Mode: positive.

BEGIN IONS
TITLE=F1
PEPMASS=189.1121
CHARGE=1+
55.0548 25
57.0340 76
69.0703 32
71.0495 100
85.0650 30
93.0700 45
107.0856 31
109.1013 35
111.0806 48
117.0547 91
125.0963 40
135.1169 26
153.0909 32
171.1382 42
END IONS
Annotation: Fragments: 117.0547 C5H9O3+, 71.0495 C4H7O+. Ion C9H17O4+, likely [M+H]+ of C9H16O4; structure open. (p = 0.74). Elutes at 1.2 min.

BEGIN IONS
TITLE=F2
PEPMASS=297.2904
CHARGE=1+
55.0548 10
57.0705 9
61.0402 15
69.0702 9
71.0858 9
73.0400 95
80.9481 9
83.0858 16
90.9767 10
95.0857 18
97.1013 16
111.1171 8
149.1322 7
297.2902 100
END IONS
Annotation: Fragment formulas: 97.1013 C7H13+, 95.0857 C7H11+, 83.0858 C6H11+, 73.0400 C2H5N2O+, 71.0858 C5H11+, 55.0548 C4H7+. Ion C18H37N2O+, likely [M+H]+ of C18H36N2O; structure open. (p = 0.93). Elutes at 5.0 min.
Candidates for C18H36N2O [M+H]+, with the chance of each: [(Z)-heptadec-8-enyl]urea, CCCCCCCCC=CCCCCCCCNC(N)=O (28%) | other (72%)

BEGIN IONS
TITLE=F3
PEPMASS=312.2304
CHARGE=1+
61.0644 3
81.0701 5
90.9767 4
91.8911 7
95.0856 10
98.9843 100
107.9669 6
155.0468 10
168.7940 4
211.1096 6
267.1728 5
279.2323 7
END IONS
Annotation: Composition C16H35KNO2+; not identified further. Another ion of the same compound would help confirm this. (p = 0.93). Elutes at 5.1 min.

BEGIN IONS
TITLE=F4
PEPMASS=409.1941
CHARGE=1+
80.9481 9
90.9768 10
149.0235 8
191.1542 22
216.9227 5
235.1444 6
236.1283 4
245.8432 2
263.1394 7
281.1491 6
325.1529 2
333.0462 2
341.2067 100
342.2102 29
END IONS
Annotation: Unknown. Elutes at 5.6 min.

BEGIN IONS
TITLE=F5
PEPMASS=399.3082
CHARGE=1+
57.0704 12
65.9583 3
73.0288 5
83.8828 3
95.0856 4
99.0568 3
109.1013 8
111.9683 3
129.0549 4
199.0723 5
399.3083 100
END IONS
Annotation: Ion C21H44NaO5+, likely [M+Na]+ of C21H44O5; structure open. Likely class: Organooxygen compounds. Another ion of the same compound would help confirm this. (p = 0.92). Elutes at 6.1 min.

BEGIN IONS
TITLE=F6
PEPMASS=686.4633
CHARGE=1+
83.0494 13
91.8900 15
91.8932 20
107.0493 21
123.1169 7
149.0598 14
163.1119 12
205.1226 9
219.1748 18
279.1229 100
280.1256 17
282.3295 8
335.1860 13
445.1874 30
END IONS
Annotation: Assigned ions: 445.1874 C24H29O8+, 279.1229 C15H19O5+, 219.1748 C15H23O+, 107.0493 C7H7O+. Ion C40H64NO8+, likely [M+NH4]+ of C40H60O8; structure open. Likely class: Benzene and substituted derivatives. (p = 0.91). Elutes at 7.0 min.
Candidates for C40H60O8 [M+NH4]+, with the chance of each: CC(C)(C)c1cc(CCC(=O)OCC2(COC(=O)CCc3cc(C(C)(C)C)c(O)c(C(C)(C)C)c3)COCOC2)cc(C(C)(C)C)c1O (in silico) (19%) | CC(COC=O)(COC(=O)CCc1cc(C(C)(C)C)c(O)c(C(C)(C)C)c1)COC(=O)CCc1cc(C(C)(C)C)c(O)c(C(C)(C)C)c1 (5%) | other (76%)

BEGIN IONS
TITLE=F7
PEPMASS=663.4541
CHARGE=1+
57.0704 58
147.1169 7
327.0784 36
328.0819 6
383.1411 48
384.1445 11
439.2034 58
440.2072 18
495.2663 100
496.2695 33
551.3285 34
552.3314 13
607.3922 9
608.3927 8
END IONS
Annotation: Fragment formulas: 495.2663 C30H40O4P+, 439.2034 C26H32O4P+, 383.1411 C22H24O4P+. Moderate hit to Tris(2,4-di-tert-butylphenyl)phosphate, CC(C)(C)c1ccc(OP(=O)(Oc2ccc(C(C)(C)C)cc2C(C)(C)C)Oc2ccc(C(C)(C)C)cc2C(C)(C)C)c(C(C)(C)C)c1; C42H63O4P as [M+H]+. The formula is firmer than the structure. Class: Organic acids and derivatives / Organic phosphoric acids and derivatives. Elutes at 8.0 min.

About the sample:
Organism or sample type: Homo sapiens
Instrument: Q Exactive
Material: human milk
